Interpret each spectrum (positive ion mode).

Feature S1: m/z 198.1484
big peaks (over 40%) | 198.1481 [C11H20NO2+ precursor] 180.1376 [C11H18NO+ (H2O lost)]
mid-size peaks (10 to 40%) | 152.1429 [C10H18N+ (CH2O2 lost)]
small peaks (up to 10%) | 110.0961 [C7H12N+ (C4H8O2 lost)] 109.1008 [C8H13+ (C3H7NO2 lost)] 138.0908 [C8H12NO+ (C3H8O lost)] 170.1533 137.0956
Annotation: The ion is C11H20NO2+. Observed at 5.5 min.

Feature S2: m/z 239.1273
big peaks (over 40%) | 239.1270 [C13H19O4+ precursor]
mid-size peaks (10 to 40%) | 139.0749 [C8H11O2+] 179.1061 [C11H15O2+ (C2H4O2 lost)] 221.1166 [C13H17O3+ (H2O lost)]
small peaks (up to 10%) | 193.1216 [C12H17O2+ (CH2O2 lost)] 133.1007 137.0957 [C9H13O+] 175.1113 [C12H15O+ (CH2O2 + H2O lost)] 161.0957 [C11H13O+ (C2H6O3 lost)] 151.1113 [C10H15O+ (C3H4O3 lost)] 203.1059 [C13H15O2+ (2 H2O lost)] 109.0645 [C7H9O+] 107.0852 [C8H11+] 119.0852 [C9H11+] 196.1326 95.0852 [C7H11+] 105.0696 [C8H9+] 111.0802
Annotation: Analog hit: artemisinin | CC1CCC2C(C)C(=O)OC3OC4(C)CCC1C32OO4 | [M+H-H2O]+ | delta -26.0157 | -C2H2. Ion formula C13H19O4+. Treat the relationship as a lead only. Observed at 5.5 min.

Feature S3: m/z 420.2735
big peaks (over 40%) | 420.2757 [C24H38NO5+ precursor]
mid-size peaks (10 to 40%) | 216.1741 [C15H22N+]
small peaks (up to 10%) | 146.0959 [C10H12N+] 403.1775 402.2685 93.0694 [C7H9+] 119.0853 [C9H11+] 385.1646 95.0489 [C6H7O+] 107.0851 [C8H11+] 109.0645 [C7H9O+] 95.0852 [C7H11+] 145.1009 135.0800 [C9H11O+] 158.0812 [C7H12NO3+] 402.1923 123.0802 [C8H11O+] 357.1716
Annotation: The ion is C24H38NO5+. Observed at 5.5 min.
